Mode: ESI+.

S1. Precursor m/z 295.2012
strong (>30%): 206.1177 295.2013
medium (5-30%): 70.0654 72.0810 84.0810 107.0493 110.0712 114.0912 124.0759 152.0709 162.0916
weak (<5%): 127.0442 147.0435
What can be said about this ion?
Ion C16H27N2O3+, likely [M+H]+ of C16H26N2O3; structure open. tR 0.9 min.
Assigned peaks: 70.0654 = C4H8N+ | 72.0810 = C4H10N+ | 84.0810 = C5H10N+ | 107.0493 = C7H7O+ (C9H20N2O2 lost) | 114.0912 = C6H12NO+ (C10H15NO2 lost) | 124.0759 = C7H10NO+ (C9H17NO2 lost) | 147.0435 = C9H7O2+ (C7H20N2O lost) | 152.0709 = C8H10NO2+ (C8H17NO lost) | 162.0916 = C10H12NO+ (C6H15NO2 lost) | 206.1177 = C12H16NO2+ (C4H11NO lost) | 295.2013 = C16H27N2O3+ precursor

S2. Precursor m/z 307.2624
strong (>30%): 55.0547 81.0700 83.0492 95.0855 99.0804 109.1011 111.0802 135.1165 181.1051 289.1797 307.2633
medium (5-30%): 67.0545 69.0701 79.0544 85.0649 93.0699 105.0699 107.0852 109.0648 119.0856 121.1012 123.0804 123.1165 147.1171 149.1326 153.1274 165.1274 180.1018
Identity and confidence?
Ion C20H35O2+, likely [M+H]+ of C20H34O2; structure open. tR 3.4 min.
Assigned peaks: 55.0547 = C4H7+ | 67.0545 = C5H7+ | 69.0701 = C5H9+ | 79.0544 = C6H7+ | 81.0700 = C6H9+ | 83.0492 = C5H7O+ | 85.0649 = C5H9O+ | 93.0699 = C7H9+ | 95.0855 = C7H11+ | 99.0804 = C6H11O+ | 105.0699 = C8H9+ | 107.0852 = C8H11+ | 109.0648 = C7H9O+ (C13H26O lost) | 109.1011 = C8H13+ (C12H22O2 lost) | 111.0802 = C7H11O+ (C13H24O lost) | 119.0856 = C9H11+ (C11H24O2 lost) | 121.1012 = C9H13+ (C11H22O2 lost) | 123.0804 = C8H11O+ (C12H24O lost) | 123.1165 = C9H15+ (C11H20O2 lost) | 135.1165 = C10H15+ (C10H20O2 lost) | 147.1171 = C11H15+ (C9H20O2 lost) | 149.1326 = C11H17+ (C9H18O2 lost) | 153.1274 = C10H17O+ (C10H18O lost) | 165.1274 = C11H17O+ (C9H18O lost) | 307.2633 = C20H35O2+ precursor
Possible structures for C20H34O2 [M+H]+ (probability): 16-hydroxy-2,6,10,14-tetramethylhexadeca-2,6,14-trien-4-one, CC(C)=CC(=O)CC(C)=CCCC(C)CCCC(C)=CCO 0.28 | 2,6,11,15-tetramethylhexadeca-2,14-diene-8,9-dione, CC(C)=CCCC(C)CC(=O)C(=O)CC(C)CCC=C(C)C 0.04 | none of these 0.68

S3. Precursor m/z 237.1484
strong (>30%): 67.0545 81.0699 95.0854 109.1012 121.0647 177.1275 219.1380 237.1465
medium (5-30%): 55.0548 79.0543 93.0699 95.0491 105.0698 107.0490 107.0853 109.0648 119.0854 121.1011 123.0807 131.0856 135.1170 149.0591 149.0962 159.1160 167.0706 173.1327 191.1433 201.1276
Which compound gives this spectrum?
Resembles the [M+H-2H2O]+ spectrum of FA 18:2;O3 (m/z 293.2111); the precursor differs by -C4H8. That gives C14H21O3+. The scaffold is a hypothesis. tR 3.7 min.
Assigned peaks: 55.0548 = C4H7+ (C10H14O3 lost) | 67.0545 = C5H7+ (C9H14O3 lost) | 79.0543 = C6H7+ (C8H14O3 lost) | 81.0699 = C6H9+ (C8H12O3 lost) | 93.0699 = C7H9+ (C7H12O3 lost) | 95.0491 = C6H7O+ (C8H14O2 lost) | 95.0854 = C7H11+ (C7H10O3 lost) | 105.0698 = C8H9+ (C6H12O3 lost) | 107.0490 = C7H7O+ (C7H14O2 lost) | 107.0853 = C8H11+ (C6H10O3 lost) | 109.0648 = C7H9O+ (C7H12O2 lost) | 109.1012 = C8H13+ (C6H8O3 lost) | 119.0854 = C9H11+ (C5H10O3 lost) | 121.0647 = C8H9O+ (C6H12O2 lost) | 121.1011 = C9H13+ (C5H8O3 lost) | 123.0807 = C8H11O+ (C6H10O2 lost) | 131.0856 = C10H11+ (C4H10O3 lost) | 135.1170 = C10H15+ (C4H6O3 lost) | 149.0962 = C10H13O+ (C4H8O2 lost) | 159.1160 = C12H15+ (C2H6O3 lost) | 173.1327 = C13H17+ (CH2O2 + H2O lost) | 191.1433 = C13H19O+ (CH2O2 lost) | 201.1276 = C14H17O+ (2 H2O lost) | 219.1380 = C14H19O2+ (H2O lost) | 237.1465 = C14H21O3+ precursor

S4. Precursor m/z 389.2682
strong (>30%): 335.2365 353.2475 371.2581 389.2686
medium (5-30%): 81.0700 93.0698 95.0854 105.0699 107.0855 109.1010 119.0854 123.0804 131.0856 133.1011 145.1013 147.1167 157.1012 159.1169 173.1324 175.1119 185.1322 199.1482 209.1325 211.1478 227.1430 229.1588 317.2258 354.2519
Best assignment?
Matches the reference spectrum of 3alpha,6beta,7beta,12alpha-Tetrahydroxy-5beta-cholan-24-oic Acid. Formula C24H40O6, ion [M+H-2H2O]+, structure CC(CCC(=O)O)C1CCC2C3C(O)C(O)C4CC(O)CCC4(C)C3CC(O)C12C. tR 4.4 min.
Assigned peaks: 95.0854 = C7H11+ | 105.0699 = C8H9+ | 107.0855 = C8H11+ | 119.0854 = C9H11+ | 131.0856 = C10H11+ | 133.1011 = C10H13+ | 145.1013 = C11H13+ | 147.1167 = C11H15+ | 157.1012 = C12H13+ | 159.1169 = C12H15+ | 173.1324 = C13H17+ | 175.1119 = C12H15O+ | 185.1322 = C14H17+ | 199.1482 = C15H19+ (C9H18O4 lost) | 209.1325 = C16H17+ (C8H20O4 lost) | 211.1478 = C16H19+ (C8H18O4 lost) | 227.1430 = C16H19O+ (C8H18O3 lost) | 229.1588 = C16H21O+ (C8H16O3 lost) | 317.2258 = C24H29+ (H8O4 lost) | 335.2365 = C24H31O+ (3 H2O lost) | 353.2475 = C24H33O2+ (2 H2O lost) | 371.2581 = C24H35O3+ (H2O lost) | 389.2686 = C24H37O4+ precursor

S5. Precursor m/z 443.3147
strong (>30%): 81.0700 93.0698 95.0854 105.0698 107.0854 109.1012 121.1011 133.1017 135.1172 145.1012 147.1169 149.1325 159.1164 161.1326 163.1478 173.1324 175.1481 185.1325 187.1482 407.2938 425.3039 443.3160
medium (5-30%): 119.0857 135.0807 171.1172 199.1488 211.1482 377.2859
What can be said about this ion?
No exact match. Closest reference: 9-acetyl-17-hydroxy-10,14-dimethyl-20-oxahexacyclo[11.9.0.0<2,10>.0<4,9>.0<14, 19>.0<19,21>]docosane, CC(=O)C12CCCCC1CC1C3CC4OC45CC(O)CCC5(C)C3CCC12C ([M+H]+ 387.2894), shifted by +56.0262 (+C3H4O). Likely C28H42O4, observed as [M+H]+. The formula is firmer than the structure. tR 4.6 min.
Assigned peaks: 81.0700 = C6H9+ | 93.0698 = C7H9+ | 95.0854 = C7H11+ | 105.0698 = C8H9+ | 107.0854 = C8H11+ | 109.1012 = C8H13+ | 119.0857 = C9H11+ | 121.1011 = C9H13+ | 133.1017 = C10H13+ | 135.0807 = C9H11O+ | 135.1172 = C10H15+ | 145.1012 = C11H13+ | 147.1169 = C11H15+ | 149.1325 = C11H17+ | 159.1164 = C12H15+ | 161.1326 = C12H17+ | 171.1172 = C13H15+ | 173.1324 = C13H17+ | 175.1481 = C13H19+ | 185.1325 = C14H17+ | 187.1482 = C14H19+ | 199.1488 = C15H19+ | 211.1482 = C16H19+ | 407.2938 = C28H39O2+ (2 H2O lost) | 425.3039 = C28H41O3+ (H2O lost) | 443.3160 = C28H43O4+ precursor

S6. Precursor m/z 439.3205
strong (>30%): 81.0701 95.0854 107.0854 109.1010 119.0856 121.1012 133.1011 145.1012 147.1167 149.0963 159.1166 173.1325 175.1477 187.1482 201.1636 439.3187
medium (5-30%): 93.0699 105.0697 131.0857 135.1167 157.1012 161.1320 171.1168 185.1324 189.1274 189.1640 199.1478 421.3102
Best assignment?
Level 3: related to the [M+H]+ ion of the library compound, COC(=O)C1(C)CCC2(C)CCC3(C)C(=C2C1)CC(=O)C1C2(C)CCC(=O)C(C)(C)C2CCC13C, with -C2H4O (-44.0262 Da). Formula C29H42O3, [M+H]+. The formula is firmer than the structure. tR 4.9 min.
Assigned peaks: 81.0701 = C6H9+ | 93.0699 = C7H9+ | 95.0854 = C7H11+ | 105.0697 = C8H9+ | 107.0854 = C8H11+ | 109.1010 = C8H13+ | 119.0856 = C9H11+ | 121.1012 = C9H13+ | 131.0857 = C10H11+ | 133.1011 = C10H13+ | 135.1167 = C10H15+ | 145.1012 = C11H13+ | 147.1167 = C11H15+ | 149.0963 = C10H13O+ | 157.1012 = C12H13+ | 159.1166 = C12H15+ | 161.1320 = C12H17+ | 171.1168 = C13H15+ | 173.1325 = C13H17+ | 175.1477 = C13H19+ | 187.1482 = C14H19+ | 189.1274 = C13H17O+ | 189.1640 = C14H21+ | 199.1478 = C15H19+ | 421.3102 = C29H41O2+ (H2O lost) | 439.3187 = C29H43O3+ precursor

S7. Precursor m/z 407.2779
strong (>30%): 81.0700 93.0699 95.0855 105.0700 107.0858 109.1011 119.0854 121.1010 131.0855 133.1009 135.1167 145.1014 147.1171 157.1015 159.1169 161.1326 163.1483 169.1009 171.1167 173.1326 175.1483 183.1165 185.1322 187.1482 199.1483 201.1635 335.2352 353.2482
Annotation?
Ion C24H39O5+, likely [M+H]+ of C24H38O5; structure open. Likely class: Steroids and steroid derivatives. tR 4.9 min.
Assigned peaks: 81.0700 = C6H9+ | 93.0699 = C7H9+ | 95.0855 = C7H11+ | 105.0700 = C8H9+ | 107.0858 = C8H11+ | 109.1011 = C8H13+ | 119.0854 = C9H11+ | 121.1010 = C9H13+ | 131.0855 = C10H11+ | 133.1009 = C10H13+ | 135.1167 = C10H15+ | 145.1014 = C11H13+ | 147.1171 = C11H15+ | 157.1015 = C12H13+ | 159.1169 = C12H15+ | 161.1326 = C12H17+ | 163.1483 = C12H19+ | 169.1009 = C13H13+ | 171.1167 = C13H15+ | 173.1326 = C13H17+ | 175.1483 = C13H19+ | 183.1165 = C14H15+ | 185.1322 = C14H17+ | 187.1482 = C14H19+ | 199.1483 = C15H19+ | 201.1635 = C15H21+ | 353.2482 = C24H33O2+ (3 H2O lost)
Possible structures for C24H38O5 [M+H]+ (probability): CC(CCC(=O)O)C1CCC2C3C(=O)C(O)C4CC(O)CCC4(C)C3CCC12C 0.14 | 3alpha,12beta-Dihydroxy-11-oxo-5beta-cholan-24-oic Acid, CC(CCC(=O)O)C1CCC2C3CCC4CC(O)CCC4(C)C3C(=O)C(O)C12C 0.06 | 7-Ketodeoxycholic acid, CC(CCC(=O)O)C1CCC2C3C(=O)CC4CC(O)CCC4(C)C3CC(O)C12C 0.04 | CC(CCC(=O)O)C1CCC2C3CCC4CC(O)CCC4(C)C3CC(=O)OC12C 0.04 | none of these 0.72

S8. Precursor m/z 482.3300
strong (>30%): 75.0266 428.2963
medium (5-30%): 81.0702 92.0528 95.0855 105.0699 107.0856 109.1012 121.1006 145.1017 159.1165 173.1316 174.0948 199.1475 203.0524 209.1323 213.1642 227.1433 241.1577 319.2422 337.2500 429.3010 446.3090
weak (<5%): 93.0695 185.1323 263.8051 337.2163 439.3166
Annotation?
Ion C27H48NO4S+, likely [M+H]+ of C27H47NO4S; structure open. tR 5.1 min.
Assigned peaks: 75.0266 = C3H7S+ | 81.0702 = C6H9+ | 92.0528 = C3H10NS+ | 93.0695 = C7H9+ | 95.0855 = C7H11+ | 105.0699 = C8H9+ | 107.0856 = C8H11+ | 109.1012 = C8H13+ | 121.1006 = C9H13+ | 145.1017 = C11H13+ | 159.1165 = C12H15+ | 173.1316 = C13H17+ | 174.0948 = C8H16NOS+ | 185.1323 = C14H17+ | 199.1475 = C15H19+ | 203.0524 = C12H11OS+ | 209.1323 = C16H17+ | 213.1642 = C16H21+ | 227.1433 = C16H19O+ | 241.1577 = C17H21O+ | 319.2422 = C24H31+ (C3H17NO4S lost) | 428.2963 = C27H42NOS+ (3 H2O lost) | 446.3090 = C27H44NO2S+ (2 H2O lost)
Possible structures for C27H47NO4S [M+H]+ (probability): CSCCNC(=O)CCC(C)C1CCC2C3C(O)CC4CC(O)CCC4(C)C3CC(O)C12C 0.45 | CSCCNC(=O)CCC(C)C1CCC2C3C(O)C(O)C4CC(O)CCC4(C)C3CCC12C 0.14 | CSCCNC(=O)CCC(C)C1C(O)CC2C3C(O)CC4CC(O)CCC4(C)C3CCC21C (in silico) 0.03 | none of these 0.38

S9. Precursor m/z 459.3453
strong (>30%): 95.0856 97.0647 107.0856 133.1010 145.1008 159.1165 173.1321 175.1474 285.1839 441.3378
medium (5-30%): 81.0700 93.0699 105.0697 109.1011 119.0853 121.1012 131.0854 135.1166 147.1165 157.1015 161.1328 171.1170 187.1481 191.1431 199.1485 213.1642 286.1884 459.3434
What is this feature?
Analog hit: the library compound | CC(C(O)C=CC(C)(C)O)C1CCC2(C)C3C(=O)C=C4C(CCC(O)C4(C)C)C3(C)CCC12C | [M+H]+ | delta -14.0157 | -CH2. That gives C29H46O4 ([M+H]+). The scaffold is a hypothesis. tR 5.2 min.
Assigned peaks: 81.0700 = C6H9+ | 93.0699 = C7H9+ | 95.0856 = C7H11+ | 97.0647 = C6H9O+ | 105.0697 = C8H9+ | 107.0856 = C8H11+ | 109.1011 = C8H13+ | 119.0853 = C9H11+ | 121.1012 = C9H13+ | 131.0854 = C10H11+ | 133.1010 = C10H13+ | 135.1166 = C10H15+ | 145.1008 = C11H13+ | 147.1165 = C11H15+ | 157.1015 = C12H13+ | 159.1165 = C12H15+ | 161.1328 = C12H17+ | 171.1170 = C13H15+ | 173.1321 = C13H17+ | 175.1474 = C13H19+ | 187.1481 = C14H19+ | 191.1431 = C13H19O+ | 199.1485 = C15H19+ | 213.1642 = C16H21+ | 459.3434 = C29H47O4+ precursor

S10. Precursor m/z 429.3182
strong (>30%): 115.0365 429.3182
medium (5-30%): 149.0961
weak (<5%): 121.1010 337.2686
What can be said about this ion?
Ion C22H46NaO6+, likely [M+Na]+ of C22H46O6; structure open. tR 6.8 min.
Assigned peaks: 115.0365 = C3H8NaO3+ | 149.0961 = C10H13O+ | 429.3182 = C22H46NaO6+ precursor

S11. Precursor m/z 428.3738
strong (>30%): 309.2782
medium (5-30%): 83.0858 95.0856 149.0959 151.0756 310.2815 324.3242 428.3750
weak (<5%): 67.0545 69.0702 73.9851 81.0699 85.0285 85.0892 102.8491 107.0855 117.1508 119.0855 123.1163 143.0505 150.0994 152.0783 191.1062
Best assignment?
Ion formula C25H50NO4+; adduct and structure open. tR 6.9 min.
Assigned peaks: 83.0858 = C6H11+ | 95.0856 = C7H11+ | 149.0959 = C10H13O+ | 151.0756 = C9H11O2+ | 309.2782 = C20H37O2+ (C5H13NO2 lost) | 428.3750 = C25H50NO4+ precursor
Possible structures for C25H50NO4 [M]+ (probability): CCCCCCCCC=CCCCCCCCC(=O)OCC[N+](C)(CCO)CCO 0.20 | CCCCCCCCC=CCCCCCCCC(=O)OCC[N+](C)(C)CC(O)CO 0.04 | none of these 0.76

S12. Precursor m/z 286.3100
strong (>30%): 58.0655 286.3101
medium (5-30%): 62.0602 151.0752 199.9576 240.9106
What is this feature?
Ion formula C18H40NO+; adduct and structure open. tR 6.9 min.
Assigned peaks: 58.0655 = C3H8N+ | 62.0602 = C2H8NO+ | 286.3101 = C18H40NO+ precursor

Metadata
Organism: Mus musculus
MS platform: Q Exactive
Latitude and longitude as deposited: 42.06 N, 87.67 W
Sleep: sleep deprivation
Method: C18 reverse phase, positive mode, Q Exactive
Strain: C57BL/6N
Time: surgery
Treatment: BBS (control)
Extract: methanol-water (1:1)
Material: stool
Data set: ONR Primary - Stool
